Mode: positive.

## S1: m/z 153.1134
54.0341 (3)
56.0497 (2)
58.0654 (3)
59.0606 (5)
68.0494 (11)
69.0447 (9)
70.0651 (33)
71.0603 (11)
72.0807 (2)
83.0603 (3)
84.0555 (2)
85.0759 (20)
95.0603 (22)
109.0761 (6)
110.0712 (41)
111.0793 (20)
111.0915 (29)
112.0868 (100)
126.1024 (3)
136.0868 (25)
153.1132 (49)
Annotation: Ion formula C7H13N4+; adduct and structure open. It comes off at 9.7 min.
Peak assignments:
- 153.1132 = precursor
- 136.0868 = C7H10N3+
- 112.0868 = C5H10N3+
- 111.0915 = C6H11N2+
- 110.0712 = C5H8N3+
- 109.0761 = C6H9N2+
- 95.0603 = C5H7N2+
- 85.0759 = C4H9N2+
- 71.0603 = C3H7N2+
- 70.0651 = C4H8N+
- 69.0447 = C3H5N2+
- 68.0494 = C4H6N+
- 59.0606 = C2H7N2+

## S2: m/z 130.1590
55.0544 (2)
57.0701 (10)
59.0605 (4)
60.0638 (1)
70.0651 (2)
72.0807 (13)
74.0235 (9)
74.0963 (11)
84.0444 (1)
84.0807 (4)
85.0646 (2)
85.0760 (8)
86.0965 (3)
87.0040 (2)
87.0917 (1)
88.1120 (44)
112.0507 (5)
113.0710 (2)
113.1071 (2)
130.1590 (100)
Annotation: Ion formula C8H20N+; adduct and structure open. It comes off at 9.7 min.
Peak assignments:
- 130.1590 = precursor
- 88.1120 = C5H14N+
- 86.0965 = C5H12N+
- 74.0963 = C4H12N+
- 72.0807 = C4H10N+
- 57.0701 = C4H9+

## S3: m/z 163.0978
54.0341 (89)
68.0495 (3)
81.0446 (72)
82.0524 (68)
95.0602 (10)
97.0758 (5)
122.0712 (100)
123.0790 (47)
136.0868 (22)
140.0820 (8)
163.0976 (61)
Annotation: Ion formula C8H11N4+; adduct and structure open. It comes off at 9.7 min.
Peak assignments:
- 163.0976 = precursor
- 136.0868 = C7H10N3+
- 123.0790 = C6H9N3+•
- 122.0712 = C6H8N3+
- 97.0758 = C5H9N2+
- 95.0602 = C5H7N2+
- 81.0446 = C4H5N2+
- 54.0341 = C3H4N+

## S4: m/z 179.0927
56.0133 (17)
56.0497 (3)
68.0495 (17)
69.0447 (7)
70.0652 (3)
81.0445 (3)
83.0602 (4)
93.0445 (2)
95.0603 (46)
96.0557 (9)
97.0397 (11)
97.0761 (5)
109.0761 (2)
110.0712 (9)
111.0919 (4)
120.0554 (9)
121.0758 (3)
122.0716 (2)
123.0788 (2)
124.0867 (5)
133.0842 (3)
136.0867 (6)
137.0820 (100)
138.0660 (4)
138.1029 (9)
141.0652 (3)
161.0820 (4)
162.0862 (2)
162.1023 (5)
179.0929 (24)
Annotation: Ion formula C8H11N4O+; adduct and structure open. It comes off at 9.7 min.
Peak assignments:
- 179.0929 = precursor
- 138.0660 = C6H8N3O+
- 137.0820 = C6H9N4+
- 136.0867 = C7H10N3+
- 124.0867 = C6H10N3+
- 120.0554 = C6H6N3+
- 110.0712 = C5H8N3+
- 97.0761 = C5H9N2+
- 97.0397 = C4H5N2O+
- 96.0557 = C4H6N3+
- 95.0603 = C5H7N2+
- 69.0447 = C3H5N2+
- 68.0495 = C4H6N+
- 56.0133 = C2H2NO+

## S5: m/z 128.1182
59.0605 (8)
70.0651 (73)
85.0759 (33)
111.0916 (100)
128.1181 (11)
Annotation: Ion formula C6H14N3+; adduct and structure open. It comes off at 9.7 min.
Peak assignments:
- 128.1181 = precursor
- 111.0916 = C6H11N2+
- 85.0759 = C4H9N2+
- 70.0651 = C4H8N+
- 59.0605 = C2H7N2+
Ranked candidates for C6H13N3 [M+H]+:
- 2-(2-methyl-4,5-dihydroimidazol-1-yl)ethanamine, CC1=NCCN1CCN (0.10)
- something else (0.90)

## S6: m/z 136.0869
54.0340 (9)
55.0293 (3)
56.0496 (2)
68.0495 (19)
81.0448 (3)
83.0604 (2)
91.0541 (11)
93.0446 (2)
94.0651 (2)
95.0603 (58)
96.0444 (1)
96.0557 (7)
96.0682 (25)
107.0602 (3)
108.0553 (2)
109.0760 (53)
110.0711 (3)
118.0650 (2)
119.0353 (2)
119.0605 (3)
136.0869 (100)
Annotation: Ion formula C7H10N3+; adduct and structure open. It comes off at 9.7 min.
Peak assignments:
- 136.0869 = precursor
- 119.0605 = C7H7N2+
- 110.0711 = C5H8N3+
- 109.0760 = C6H9N2+
- 107.0602 = C6H7N2+
- 96.0557 = C4H6N3+
- 95.0603 = C5H7N2+
- 93.0446 = C5H5N2+
- 81.0448 = C4H5N2+
- 68.0495 = C4H6N+
- 55.0293 = C2H3N2+
- 54.0340 = C3H4N+

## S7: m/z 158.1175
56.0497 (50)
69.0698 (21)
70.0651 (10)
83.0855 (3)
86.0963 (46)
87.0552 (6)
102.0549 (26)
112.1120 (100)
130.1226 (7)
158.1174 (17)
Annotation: C8H16NO2+; most likely C8H15NO2 as [M+H]+. No structure assigned. It comes off at 9.7 min.
Peak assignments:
- 158.1174 = precursor
- 130.1226 = C7H16NO+
- 112.1120 = C7H14N+
- 102.0549 = C4H8NO2+
- 86.0963 = C5H12N+
- 70.0651 = C4H8N+
- 69.0698 = C5H9+
- 56.0497 = C3H6N+
Ranked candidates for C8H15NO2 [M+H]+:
- 2-(ethenylamino)-4-methylpentanoic acid, C=CNC(CC(C)C)C(=O)O (0.13)
- 2-methyl-4-(2-methylpropyl)-1,3-oxazolidin-5-one, CC(C)CC1NC(C)OC1=O (0.04)
- something else (0.83)

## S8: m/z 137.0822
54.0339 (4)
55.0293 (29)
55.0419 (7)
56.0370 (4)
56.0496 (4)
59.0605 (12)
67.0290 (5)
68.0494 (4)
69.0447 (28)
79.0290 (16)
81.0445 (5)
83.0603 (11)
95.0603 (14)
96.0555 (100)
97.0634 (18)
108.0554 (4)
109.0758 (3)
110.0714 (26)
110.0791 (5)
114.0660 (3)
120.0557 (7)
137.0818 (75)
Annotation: Ion formula C6H9N4+; adduct and structure open. It comes off at 9.7 min.
Peak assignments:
- 137.0818 = precursor
- 120.0557 = C6H6N3+
- 110.0714 = C5H8N3+
- 108.0554 = C5H6N3+
- 96.0555 = C4H6N3+
- 95.0603 = C5H7N2+
- 83.0603 = C4H7N2+
- 81.0445 = C4H5N2+
- 79.0290 = C4H3N2+
- 69.0447 = C3H5N2+
- 68.0494 = C4H6N+
- 67.0290 = C3H3N2+
- 59.0605 = C2H7N2+
- 55.0293 = C2H3N2+

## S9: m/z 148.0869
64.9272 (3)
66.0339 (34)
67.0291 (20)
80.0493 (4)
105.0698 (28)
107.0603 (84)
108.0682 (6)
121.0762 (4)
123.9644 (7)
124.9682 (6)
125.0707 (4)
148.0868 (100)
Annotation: Ion formula C8H10N3+; adduct and structure open. It comes off at 9.7 min.
Peak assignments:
- 148.0868 = precursor
- 121.0762 = C7H9N2+
- 107.0603 = C6H7N2+
- 80.0493 = C5H6N+
- 67.0291 = C3H3N2+
- 66.0339 = C4H4N+

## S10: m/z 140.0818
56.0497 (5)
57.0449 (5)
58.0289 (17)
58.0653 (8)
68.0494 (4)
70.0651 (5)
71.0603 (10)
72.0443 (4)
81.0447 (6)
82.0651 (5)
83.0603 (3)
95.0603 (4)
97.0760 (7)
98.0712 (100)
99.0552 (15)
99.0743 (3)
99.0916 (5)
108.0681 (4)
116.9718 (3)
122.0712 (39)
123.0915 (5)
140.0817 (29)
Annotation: C6H10N3O+; most likely C6H9N3O as [M+H]+. No structure assigned. It comes off at 9.7 min.
Peak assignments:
- 140.0817 = precursor
- 122.0712 = C6H8N3+
- 99.0552 = C4H7N2O+
- 98.0712 = C4H8N3+
- 97.0760 = C5H9N2+
- 95.0603 = C5H7N2+
- 82.0651 = C5H8N+
- 81.0447 = C4H5N2+
- 71.0603 = C3H7N2+
- 70.0651 = C4H8N+
- 58.0653 = C3H8N+
- 58.0289 = C2H4NO+
- 57.0449 = C2H5N2+
- 56.0497 = C3H6N+

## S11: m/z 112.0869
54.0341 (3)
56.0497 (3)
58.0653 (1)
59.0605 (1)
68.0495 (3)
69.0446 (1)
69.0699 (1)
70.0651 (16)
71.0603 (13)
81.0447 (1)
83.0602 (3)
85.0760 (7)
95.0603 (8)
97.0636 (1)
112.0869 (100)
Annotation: Ion formula C5H10N3+; adduct and structure open. It comes off at 9.7 min.
Peak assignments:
- 112.0869 = precursor
- 95.0603 = C5H7N2+
- 85.0760 = C4H9N2+
- 83.0602 = C4H7N2+
- 81.0447 = C4H5N2+
- 71.0603 = C3H7N2+
- 70.0651 = C4H8N+
- 69.0446 = C3H5N2+
- 68.0495 = C4H6N+
- 59.0605 = C2H7N2+
- 58.0653 = C3H8N+
- 56.0497 = C3H6N+
- 54.0341 = C3H4N+

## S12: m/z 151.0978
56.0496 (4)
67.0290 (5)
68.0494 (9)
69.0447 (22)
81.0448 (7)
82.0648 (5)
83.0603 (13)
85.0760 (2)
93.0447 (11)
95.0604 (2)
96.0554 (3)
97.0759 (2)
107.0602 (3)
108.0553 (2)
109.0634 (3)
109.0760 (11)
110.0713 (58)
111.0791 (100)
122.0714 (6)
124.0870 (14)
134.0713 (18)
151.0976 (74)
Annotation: Ion formula C7H11N4+; adduct and structure open. It comes off at 9.7 min.
Peak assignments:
- 151.0976 = precursor
- 134.0713 = C7H8N3+
- 124.0870 = C6H10N3+
- 122.0714 = C6H8N3+
- 110.0713 = C5H8N3+
- 109.0760 = C6H9N2+
- 93.0447 = C5H5N2+
- 83.0603 = C4H7N2+
- 82.0648 = C5H8N+
- 81.0448 = C4H5N2+
- 69.0447 = C3H5N2+
- 68.0494 = C4H6N+
- 67.0290 = C3H3N2+

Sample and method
Organism: Mus musculus
Acquired on: Q Exactive
Study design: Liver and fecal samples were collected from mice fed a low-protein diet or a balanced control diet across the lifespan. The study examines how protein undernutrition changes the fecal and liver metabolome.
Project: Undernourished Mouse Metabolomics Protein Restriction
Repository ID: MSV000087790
